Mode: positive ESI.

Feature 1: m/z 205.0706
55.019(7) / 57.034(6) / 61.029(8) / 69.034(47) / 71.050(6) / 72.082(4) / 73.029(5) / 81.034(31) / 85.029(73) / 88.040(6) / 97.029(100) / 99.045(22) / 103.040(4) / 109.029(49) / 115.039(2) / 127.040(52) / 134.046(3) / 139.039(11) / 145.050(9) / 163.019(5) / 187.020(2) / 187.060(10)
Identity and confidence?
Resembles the [M+H-H2O]+ spectrum of N-Acetyl-D-Mannosamine (CC(O)=NC(C=O)C(O)C(O)C(O)CO, m/z 204.0866); the precursor differs by +O -HN. 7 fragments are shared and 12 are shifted. That gives C8H13O6+. The link is tentative. Eluted at 2.6 min.
Annotated peaks: 145.050 C6H9O4+ (C2H4O2 lost) | 139.039 C7H7O3+ (CH6O3 lost) | 127.040 C6H7O3+ (C2H6O3 lost) | 115.039 C5H7O3+ (C3H6O3 lost) | 109.029 C6H5O2+ (C2H8O4 lost) | 99.045 C5H7O2+ (C3H6O4 lost) | 97.029 C5H5O2+ (C3H8O4 lost) | 85.029 C4H5O2+ (C4H8O4 lost) | 81.034 C5H5O+ (C3H8O5 lost) | 73.029 C3H5O2+ (C5H8O4 lost) | 71.050 C4H7O+ (C4H6O5 lost) | 69.034 C4H5O+ (C4H8O5 lost) | 61.029 C2H5O2+ (C6H8O4 lost) | 57.034 C3H5O+ (C5H8O5 lost) | 55.019 C3H3O+ (C5H10O5 lost)

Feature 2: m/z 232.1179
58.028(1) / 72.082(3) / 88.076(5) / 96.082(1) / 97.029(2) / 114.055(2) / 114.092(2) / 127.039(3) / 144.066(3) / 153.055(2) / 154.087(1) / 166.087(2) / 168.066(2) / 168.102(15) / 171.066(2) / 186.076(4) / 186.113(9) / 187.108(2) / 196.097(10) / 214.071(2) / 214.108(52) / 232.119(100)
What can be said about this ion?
The ion is C10H18NO5+. Confidence 1.00. Eluted at 2.6 min.
Annotated peaks: 232.119 C10H18NO5+ precursor | 214.108 C10H16NO4+ (H2O lost) | 196.097 C10H14NO3+ (2 H2O lost) | 186.113 C9H16NO3+ (CH2O2 lost) | 186.076 C8H12NO4+ (C2H6O lost) | 168.102 C9H14NO2+ (CH2O2 + H2O lost) | 144.066 C6H10NO3+ (C4H8O2 lost) | 127.039 C6H7O3+ (C4H11NO2 lost) | 88.076 C4H10NO+ (C6H8O4 lost) | 72.082 C4H10N+ (C6H8O5 lost)

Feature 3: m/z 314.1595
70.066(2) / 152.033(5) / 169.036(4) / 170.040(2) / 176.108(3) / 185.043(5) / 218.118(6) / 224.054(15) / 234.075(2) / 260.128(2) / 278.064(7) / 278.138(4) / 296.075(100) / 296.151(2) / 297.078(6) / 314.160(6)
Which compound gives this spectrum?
Unassigned. Eluted at 2.6 min.

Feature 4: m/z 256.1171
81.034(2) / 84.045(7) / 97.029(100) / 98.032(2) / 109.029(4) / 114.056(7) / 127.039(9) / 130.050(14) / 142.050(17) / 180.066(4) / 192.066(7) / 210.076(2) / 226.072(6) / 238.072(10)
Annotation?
The ion is C12H18NO5+. Confidence 0.98. Eluted at 2.6 min.
Annotated peaks: 226.072 C10H12NO5+ (C2H6 lost) | 192.066 C10H10NO3+ (C2H8O2 lost) | 142.050 C6H8NO3+ (C6H10O2 lost) | 130.050 C5H8NO3+ (C7H10O2 lost) | 127.039 C6H7O3+ (C6H11NO2 lost) | 114.056 C5H8NO2+ (C7H10O3 lost) | 109.029 C6H5O2+ (C6H13NO3 lost) | 97.029 C5H5O2+ (C7H13NO3 lost) | 84.045 C4H6NO+ (C8H12O4 lost)

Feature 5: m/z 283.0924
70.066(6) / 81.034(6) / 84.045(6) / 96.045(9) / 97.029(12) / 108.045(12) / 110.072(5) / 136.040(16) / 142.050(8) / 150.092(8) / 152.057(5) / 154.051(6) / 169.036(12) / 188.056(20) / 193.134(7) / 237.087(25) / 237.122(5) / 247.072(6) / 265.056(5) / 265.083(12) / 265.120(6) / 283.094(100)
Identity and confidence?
The ion is C12H15N2O6+. Confidence 0.96. Eluted at 2.6 min.
Annotated peaks: 283.094 C12H15N2O6+ precursor | 265.083 C12H13N2O5+ (H2O lost) | 247.072 C12H11N2O4+ (2 H2O lost) | 237.087 C11H13N2O4+ (CH2O2 lost) | 188.056 C7H10NO5+ (C5H5NO lost) | 154.051 C7H8NO3+ (C5H7NO3 lost) | 150.092 C9H12NO+ (C3H3NO5 lost) | 142.050 C6H8NO3+ (C6H7NO3 lost) | 136.040 C7H6NO2+ (C5H9NO4 lost) | 108.045 C6H6NO+ (C6H9NO5 lost) | 97.029 C5H5O2+ (C7H10N2O4 lost) | 96.045 C5H6NO+ (C7H9NO5 lost) | 84.045 C4H6NO+ (C8H9NO5 lost) | 81.034 C5H5O+ | 70.066 C4H8N+

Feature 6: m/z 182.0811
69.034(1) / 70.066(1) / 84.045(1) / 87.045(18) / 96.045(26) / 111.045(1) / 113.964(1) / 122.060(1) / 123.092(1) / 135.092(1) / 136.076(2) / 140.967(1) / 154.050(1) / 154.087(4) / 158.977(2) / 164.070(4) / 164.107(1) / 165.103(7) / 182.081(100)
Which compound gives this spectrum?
The ion is C9H12NO3+. Confidence 0.99. Eluted at 2.6 min.
Annotated peaks: 182.081 C9H12NO3+ precursor | 154.087 C8H12NO2+ (CO lost) | 136.076 C8H10NO+ (CH2O2 lost) | 111.045 C6H7O2+ (C3H5NO lost) | 96.045 C5H6NO+ (C4H6O2 lost) | 87.045 C4H7O2+ (C5H5NO lost)

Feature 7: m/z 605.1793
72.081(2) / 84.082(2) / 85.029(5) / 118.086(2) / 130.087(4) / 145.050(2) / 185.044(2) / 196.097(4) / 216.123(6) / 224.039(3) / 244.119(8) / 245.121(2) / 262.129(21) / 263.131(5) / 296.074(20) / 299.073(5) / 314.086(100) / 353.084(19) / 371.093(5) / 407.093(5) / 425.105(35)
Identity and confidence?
No confident match or formula. Eluted at 2.6 min.

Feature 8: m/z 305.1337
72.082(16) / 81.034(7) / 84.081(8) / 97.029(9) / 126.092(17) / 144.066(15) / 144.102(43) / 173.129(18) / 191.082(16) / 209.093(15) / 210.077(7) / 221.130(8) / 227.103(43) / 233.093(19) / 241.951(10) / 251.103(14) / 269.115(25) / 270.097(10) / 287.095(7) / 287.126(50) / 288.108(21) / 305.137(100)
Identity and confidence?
The ion is best explained as C12H21N2O7+. Eluted at 2.6 min.
Annotated peaks: 305.137 C12H21N2O7+ precursor | 288.108 C12H18NO7+ (NH3 lost) | 287.126 C12H19N2O6+ (H2O lost) | 269.115 C12H17N2O5+ (2 H2O lost) | 251.103 C12H15N2O4+ (3 H2O lost) | 233.093 C12H13N2O3+ (H8O4 lost) | 227.103 C10H15N2O4+ (C2H6O3 lost) | 210.077 C10H12NO4+ (C2H9NO3 lost) | 209.093 C10H13N2O3+ (C2H8O4 lost) | 191.082 C10H11N2O2+ (C2H10O5 lost) | 173.129 C8H17N2O2+ (C4H4O5 lost) | 144.102 C7H14NO2+ (C5H7NO5 lost) | 144.066 C6H10NO3+ (C6H11NO4 lost) | 126.092 C7H12NO+ (C5H9NO6 lost) | 97.029 C5H5O2+ | 84.081 C5H10N+ | 81.034 C5H5O+ | 72.082 C4H10N+

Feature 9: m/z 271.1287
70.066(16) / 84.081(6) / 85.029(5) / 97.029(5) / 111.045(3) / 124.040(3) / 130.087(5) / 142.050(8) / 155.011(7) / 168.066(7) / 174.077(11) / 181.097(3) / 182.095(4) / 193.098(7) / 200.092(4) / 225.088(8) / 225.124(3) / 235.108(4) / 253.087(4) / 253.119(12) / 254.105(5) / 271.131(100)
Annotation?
The ion is C12H19N2O5+. Confidence 0.95. Eluted at 2.6 min.
Annotated peaks: 271.131 C12H19N2O5+ precursor | 253.119 C12H17N2O4+ (H2O lost) | 235.108 C12H15N2O3+ (2 H2O lost) | 225.124 C11H17N2O3+ (CH2O2 lost) | 225.088 C10H13N2O4+ (C2H6O lost) | 200.092 C9H14NO4+ (C3H5NO lost) | 193.098 C10H13N2O2+ (C2H6O3 lost) | 182.095 C10H14O3+• | 181.097 C9H13N2O2+ (C3H6O3 lost) | 174.077 C7H12NO4+ (C5H7NO lost) | 168.066 C8H10NO3+ (C4H9NO2 lost) | 142.050 C6H8NO3+ (C6H11NO2 lost) | 130.087 C6H12NO2+ (C6H7NO3 lost) | 124.040 C6H6NO2+ (C6H13NO3 lost) | 111.045 C6H7O2+ (C6H12N2O3 lost) | 97.029 C5H5O2+ (C7H14N2O3 lost) | 85.029 C4H5O2+ (C8H14N2O3 lost) | 84.081 C5H10N+ (C7H9NO5 lost) | 70.066 C4H8N+

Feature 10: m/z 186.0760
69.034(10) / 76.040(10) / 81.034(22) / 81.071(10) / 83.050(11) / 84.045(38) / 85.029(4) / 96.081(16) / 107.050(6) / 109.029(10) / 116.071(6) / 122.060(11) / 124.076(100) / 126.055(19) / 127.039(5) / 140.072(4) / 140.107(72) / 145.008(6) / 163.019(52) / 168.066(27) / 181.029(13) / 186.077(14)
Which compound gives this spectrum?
The ion is C8H12NO4+. Confidence 1.00. Eluted at 2.7 min.
Annotated peaks: 186.077 C8H12NO4+ precursor | 168.066 C8H10NO3+ (H2O lost) | 127.039 C6H7O3+ (C2H5NO lost) | 126.055 C6H8NO2+ (C2H4O2 lost) | 124.076 C7H10NO+ (CH2O3 lost) | 122.060 C7H8NO+ (CH2O2 + H2O lost) | 116.071 C5H10NO2+ (C3H2O2 lost) | 109.029 C6H5O2+ (C2H7NO2 lost) | 107.050 C7H7O+ (CH5NO3 lost) | 96.081 C6H10N+ (C2H2O4 lost) | 85.029 C4H5O2+ (C4H7NO2 lost) | 84.045 C4H6NO+ (C4H6O3 lost) | 83.050 C5H7O+ (C3H5NO3 lost) | 81.071 C6H9+ (C2H3NO4 lost) | 81.034 C5H5O+ (C3H7NO3 lost) | 76.040 C2H6NO2+ (C6H6O2 lost) | 69.034 C4H5O+ (C4H7NO3 lost)

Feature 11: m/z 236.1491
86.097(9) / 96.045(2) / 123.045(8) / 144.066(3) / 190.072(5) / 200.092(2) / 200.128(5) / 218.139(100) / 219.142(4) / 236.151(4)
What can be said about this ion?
Ion C10H22NO5+, likely [M+H]+ of C10H21NO5; structure open. Class: Organooxygen compounds. Confidence 0.96. Eluted at 2.7 min.
Annotated peaks: 236.151 C10H22NO5+ precursor | 218.139 C10H20NO4+ (H2O lost) | 200.128 C10H18NO3+ (2 H2O lost) | 123.045 C7H7O2+ (C3H15NO3 lost) | 86.097 C5H12N+ (C5H10O5 lost)

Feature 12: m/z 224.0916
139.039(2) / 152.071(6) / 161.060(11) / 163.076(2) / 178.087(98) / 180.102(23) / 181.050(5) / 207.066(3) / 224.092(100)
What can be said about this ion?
The ion is C11H14NO4+. Confidence 1.00. Eluted at 2.7 min.
Annotated peaks: 224.092 C11H14NO4+ precursor | 181.050 C9H9O4+ (C2H5N lost) | 180.102 C10H14NO2+ (CO2 lost) | 178.087 C10H12NO2+ (CH2O2 lost) | 161.060 C10H9O2+ (CH5NO2 lost) | 152.071 C8H10NO2+ (C3H4O2 lost)

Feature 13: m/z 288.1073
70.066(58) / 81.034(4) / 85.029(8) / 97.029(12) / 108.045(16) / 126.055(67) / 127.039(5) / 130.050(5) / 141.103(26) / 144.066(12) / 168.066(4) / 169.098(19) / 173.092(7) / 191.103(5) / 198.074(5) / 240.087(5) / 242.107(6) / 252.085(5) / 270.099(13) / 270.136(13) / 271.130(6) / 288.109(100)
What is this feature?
The ion is C12H18NO7+. This ion alone may not settle the call. Confidence 0.92. Co-elutes with scan 8, which gives this ion as a fragment: possibly formed in the source. Eluted at 2.7 min.
Annotated peaks: 288.109 C12H18NO7+ precursor | 270.099 C12H16NO6+ (H2O lost) | 240.087 C11H14NO5+ (CH4O2 lost) | 168.066 C8H10NO3+ (C4H8O4 lost) | 144.066 C6H10NO3+ (C6H8O4 lost) | 130.050 C5H8NO3+ (C7H10O4 lost) | 127.039 C6H7O3+ (C6H11NO4 lost) | 126.055 C6H8NO2+ (C6H10O5 lost) | 108.045 C6H6NO+ (C6H12O6 lost) | 97.029 C5H5O2+ (C7H13NO5 lost) | 85.029 C4H5O2+ | 81.034 C5H5O+ | 70.066 C4H8N+

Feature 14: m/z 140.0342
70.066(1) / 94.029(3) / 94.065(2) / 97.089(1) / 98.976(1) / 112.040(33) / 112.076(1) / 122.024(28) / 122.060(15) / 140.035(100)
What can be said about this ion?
Ion C6H6NO3+, likely [M+H]+ of C6H5NO3; structure open. Confidence 0.97. Eluted at 2.7 min.
Ranked candidates for C6H5NO3 [M+H]+: 23% 2-oxo-1H-pyridine-3-carboxylic acid, O=C(O)c1ccc[nH]c1=O | 4% 5-hydroxy-6-oxo-1H-pyridine-2-carbaldehyde, O=Cc1ccc(O)c(=O)[nH]1 | 73% something else
Annotated peaks: 140.035 C6H6NO3+ precursor | 122.024 C6H4NO2+ (H2O lost) | 112.040 C5H6NO2+ (CO lost) | 94.029 C5H4NO+ (CH2O2 lost)

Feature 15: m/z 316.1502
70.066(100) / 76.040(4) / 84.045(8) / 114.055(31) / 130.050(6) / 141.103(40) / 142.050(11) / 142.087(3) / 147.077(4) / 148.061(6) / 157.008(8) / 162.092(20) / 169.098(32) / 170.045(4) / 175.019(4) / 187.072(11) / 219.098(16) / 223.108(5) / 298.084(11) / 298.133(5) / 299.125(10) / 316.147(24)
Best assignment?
The ion is C13H22N3O6+. Confidence 1.00. Eluted at 2.7 min.
Annotated peaks: 299.125 C13H19N2O6+ (NH3 lost) | 223.108 C11H15N2O3+ (C2H7NO3 lost) | 219.098 C8H15N2O5+ (C5H7NO lost) | 187.072 C7H11N2O4+ (C6H11NO2 lost) | 170.045 C7H8NO4+ (C6H14N2O2 lost) | 169.098 C8H13N2O2+ (C5H9NO4 lost) | 162.092 C10H12NO+ (C3H10N2O5 lost) | 148.061 C5H10NO4+ (C8H12N2O2 lost) | 142.050 C6H8NO3+ (C7H14N2O3 lost) | 141.103 C7H13N2O+ (C6H9NO5 lost) | 130.050 C5H8NO3+ (C8H14N2O3 lost) | 114.055 C5H8NO2+ | 84.045 C4H6NO+ | 70.066 C4H8N+

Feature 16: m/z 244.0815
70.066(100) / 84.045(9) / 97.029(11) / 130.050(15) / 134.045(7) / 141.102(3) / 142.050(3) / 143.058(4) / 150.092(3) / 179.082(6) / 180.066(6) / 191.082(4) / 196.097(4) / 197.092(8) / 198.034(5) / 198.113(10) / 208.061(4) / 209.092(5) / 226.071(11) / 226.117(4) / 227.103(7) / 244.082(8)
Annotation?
Ion C10H14NO6+, likely [M+H]+ of C10H13NO6; structure open. Confidence 0.96. Eluted at 2.7 min.
Annotated peaks: 244.082 C10H14NO6+ precursor | 226.071 C10H12NO5+ (H2O lost) | 208.061 C10H10NO4+ (2 H2O lost) | 180.066 C9H10NO3+ (CH2O2 + H2O lost) | 134.045 C4H8NO4+ (C6H6O2 lost) | 130.050 C5H8NO3+ (C5H6O3 lost) | 97.029 C5H5O2+ (C5H9NO4 lost) | 84.045 C4H6NO+ (C6H8O5 lost) | 70.066 C4H8N+ (C6H6O6 lost)

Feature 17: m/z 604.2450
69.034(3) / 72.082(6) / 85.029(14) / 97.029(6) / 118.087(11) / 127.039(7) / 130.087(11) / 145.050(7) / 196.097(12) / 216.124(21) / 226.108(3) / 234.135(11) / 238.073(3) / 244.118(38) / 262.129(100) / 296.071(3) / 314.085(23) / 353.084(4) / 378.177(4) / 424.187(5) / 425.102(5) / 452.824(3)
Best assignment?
Ion C23H42NO17+, likely [M+H]+ of C23H41NO17; structure open. Confidence 0.95. Eluted at 2.7 min.
Annotated peaks: 378.177 C16H28NO9+ | 262.129 C11H20NO6+ | 244.118 C11H18NO5+ | 234.135 C10H20NO5+ | 216.124 C10H18NO4+ | 196.097 C10H14NO3+ | 145.050 C6H9O4+ | 130.087 C6H12NO2+ | 127.039 C6H7O3+ | 118.087 C5H12NO2+ | 97.029 C5H5O2+ | 85.029 C4H5O2+ | 72.082 C4H10N+

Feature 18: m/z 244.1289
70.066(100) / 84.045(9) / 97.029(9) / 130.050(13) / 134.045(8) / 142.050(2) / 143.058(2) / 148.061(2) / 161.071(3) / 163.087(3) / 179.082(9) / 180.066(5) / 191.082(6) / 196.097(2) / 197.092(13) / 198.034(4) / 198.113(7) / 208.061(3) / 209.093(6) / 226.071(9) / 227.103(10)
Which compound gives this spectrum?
Ion formula probably C10H18N3O4+. Confidence 0.84. Eluted at 2.7 min.
Annotated peaks: 227.103 C10H15N2O4+ (NH3 lost) | 209.093 C10H13N2O3+ (H2O + NH3 lost) | 197.092 C9H13N2O3+ (CH5NO lost) | 191.082 C10H11N2O2+ (2 H2O + NH3 lost) | 180.066 C9H10NO3+ (CH8N2O lost) | 179.082 C9H11N2O2+ (CH7NO2 lost) | 134.045 C4H8NO4+ (C6H10N2 lost) | 130.050 C5H8NO3+ (C5H10N2O lost) | 97.029 C5H5O2+ (C5H13N3O2 lost) | 84.045 C4H6NO+ (C6H12N2O3 lost) | 70.066 C4H8N+ (C6H10N2O4 lost)

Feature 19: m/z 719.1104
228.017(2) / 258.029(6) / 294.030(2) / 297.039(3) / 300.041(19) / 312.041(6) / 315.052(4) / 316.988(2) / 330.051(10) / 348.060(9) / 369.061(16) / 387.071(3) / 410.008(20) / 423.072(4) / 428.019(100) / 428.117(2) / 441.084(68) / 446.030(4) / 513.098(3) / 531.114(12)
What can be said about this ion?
Unknown. Eluted at 2.7 min.

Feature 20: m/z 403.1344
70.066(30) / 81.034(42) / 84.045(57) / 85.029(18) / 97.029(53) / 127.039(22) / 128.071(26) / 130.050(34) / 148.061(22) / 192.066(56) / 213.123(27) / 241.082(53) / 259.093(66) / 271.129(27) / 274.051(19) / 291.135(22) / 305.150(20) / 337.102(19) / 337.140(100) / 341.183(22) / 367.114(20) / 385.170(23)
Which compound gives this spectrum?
Level 4: C16H22N2O10 | [M+H]+. Eluted at 2.7 min.
Annotated peaks: 367.114 C16H19N2O8+ (2 H2O lost) | 337.102 C12H19NO10+• | 291.135 C15H19N2O4+ (CH4O6 lost) | 271.129 C12H19N2O5+ (C4H4O5 lost) | 259.093 C10H15N2O6+ (C6H8O4 lost) | 241.082 C10H13N2O5+ (C6H10O5 lost) | 192.066 C10H10NO3+ | 148.061 C5H10NO4+ | 130.050 C5H8NO3+ | 128.071 C6H10NO2+ | 127.039 C6H7O3+ | 97.029 C5H5O2+ | 85.029 C4H5O2+ | 84.045 C4H6NO+ | 81.034 C5H5O+ | 70.066 C4H8N+

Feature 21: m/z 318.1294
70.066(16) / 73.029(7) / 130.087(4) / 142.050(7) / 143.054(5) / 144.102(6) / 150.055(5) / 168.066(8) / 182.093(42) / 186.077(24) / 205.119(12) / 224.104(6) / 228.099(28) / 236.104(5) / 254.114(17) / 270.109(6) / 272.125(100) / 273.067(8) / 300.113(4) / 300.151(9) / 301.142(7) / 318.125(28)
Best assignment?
Ion C12H20N3O7+, likely [M+H]+ of C12H19N3O7; structure open. Confidence 0.92. Eluted at 2.7 min.
Annotated peaks: 272.125 C11H18N3O5+ (CH2O2 lost) | 270.109 C11H16N3O5+ (CH4O2 lost) | 254.114 C11H16N3O4+ (CH2O2 + H2O lost) | 236.104 C11H14N3O3+ (CH6O4 lost) | 228.099 C9H14N3O4+ (C3H6O3 lost) | 224.104 C10H14N3O3+ (C2H6O4 lost) | 205.119 C8H17N2O4+ (C4H3NO3 lost) | 186.077 C8H12NO4+ (C4H8N2O3 lost) | 182.093 C8H12N3O2+ (C4H8O5 lost) | 168.066 C8H10NO3+ (C4H10N2O4 lost) | 150.055 C8H8NO2+ (C4H12N2O5 lost) | 144.102 C7H14NO2+ (C5H6N2O5 lost) | 142.050 C6H8NO3+ (C6H12N2O4 lost) | 73.029 C3H5O2+ | 70.066 C4H8N+

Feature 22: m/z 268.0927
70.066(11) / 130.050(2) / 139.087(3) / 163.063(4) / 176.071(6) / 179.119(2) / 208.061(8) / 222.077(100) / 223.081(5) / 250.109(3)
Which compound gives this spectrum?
Best formula C11H13N3O5 as [M+H]+; not identified further. Eluted at 2.7 min.
Annotated peaks: 208.061 C10H10NO4+ (CH4N2O lost) | 176.071 C10H10NO2+ (CH4N2O3 lost) | 70.066 C4H8N+ (C7H6N2O5 lost)

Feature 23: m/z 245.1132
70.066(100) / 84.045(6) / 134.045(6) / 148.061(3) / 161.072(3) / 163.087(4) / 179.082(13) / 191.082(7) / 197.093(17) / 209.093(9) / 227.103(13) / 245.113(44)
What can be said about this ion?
The ion is C10H17N2O5+. Confidence 1.00. Eluted at 2.8 min.
Annotated peaks: 245.113 C10H17N2O5+ precursor | 227.103 C10H15N2O4+ (H2O lost) | 209.093 C10H13N2O3+ (2 H2O lost) | 197.093 C9H13N2O3+ (CH4O2 lost) | 191.082 C10H11N2O2+ (3 H2O lost) | 179.082 C9H11N2O2+ (CH6O3 lost) | 134.045 C4H8NO4+ (C6H9NO lost) | 84.045 C4H6NO+ (C6H11NO4 lost) | 70.066 C4H8N+ (C6H9NO5 lost)

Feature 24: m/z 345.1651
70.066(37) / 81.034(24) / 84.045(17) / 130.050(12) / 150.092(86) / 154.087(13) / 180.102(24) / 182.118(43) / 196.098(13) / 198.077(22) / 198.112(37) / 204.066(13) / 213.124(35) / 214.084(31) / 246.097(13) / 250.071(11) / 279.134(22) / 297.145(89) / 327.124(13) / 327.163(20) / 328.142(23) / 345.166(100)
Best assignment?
Ion formula probably C15H25N2O7+. Confidence 0.82. Eluted at 2.8 min.
Annotated peaks: 345.166 C15H25N2O7+ precursor | 297.145 C14H21N2O5+ (CH4O2 lost) | 279.134 C14H19N2O4+ (CH6O3 lost) | 250.071 C12H12NO5+ (C3H13NO2 lost) | 214.084 C10H14O5+• | 213.124 C10H17N2O3+ (C5H8O4 lost) | 198.077 C9H12NO4+ (C6H13NO3 lost) | 196.098 C10H14NO3+ (C5H11NO4 lost) | 182.118 C10H16NO2+ (C5H9NO5 lost) | 180.102 C10H14NO2+ (C5H11NO5 lost) | 154.087 C8H12NO2+ (C7H13NO5 lost) | 150.092 C9H12NO+ (C6H13NO6 lost) | 130.050 C5H8NO3+ | 84.045 C4H6NO+ | 81.034 C5H5O+ | 70.066 C4H8N+

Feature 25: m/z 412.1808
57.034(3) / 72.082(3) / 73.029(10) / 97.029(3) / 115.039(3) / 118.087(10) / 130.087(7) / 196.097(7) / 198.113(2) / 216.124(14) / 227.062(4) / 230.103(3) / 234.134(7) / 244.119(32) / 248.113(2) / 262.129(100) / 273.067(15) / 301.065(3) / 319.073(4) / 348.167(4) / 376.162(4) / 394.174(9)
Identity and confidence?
Ion C16H30NO11+, likely [M+H]+ of C16H29NO11; structure open. Class: Carboxylic acids and derivatives. Confidence 0.98. Eluted at 2.8 min.
Annotated peaks: 348.167 C15H26NO8+ (CH2O2 + H2O lost) | 262.129 C11H20NO6+ (C5H10O5 lost) | 244.119 C11H18NO5+ (C5H12O6 lost) | 234.134 C10H20NO5+ (C6H10O6 lost) | 216.124 C10H18NO4+ (C6H12O7 lost) | 196.097 C10H14NO3+ | 130.087 C6H12NO2+ | 118.087 C5H12NO2+ | 73.029 C3H5O2+

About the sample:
Source given for the study: cereal vinegar sediment (food)
Acquired on: Q Exactive HF-X
Preparation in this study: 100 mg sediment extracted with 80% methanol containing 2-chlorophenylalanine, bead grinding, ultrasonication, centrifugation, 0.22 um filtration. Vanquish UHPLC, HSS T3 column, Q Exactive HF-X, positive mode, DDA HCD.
Extract: 80% methanol
Method: positive mode, HSS T3, Q Exactive HF-X
Material: cereal vinegar sediment
Dataset: LC-MS raw data for cereal vinegar sediments
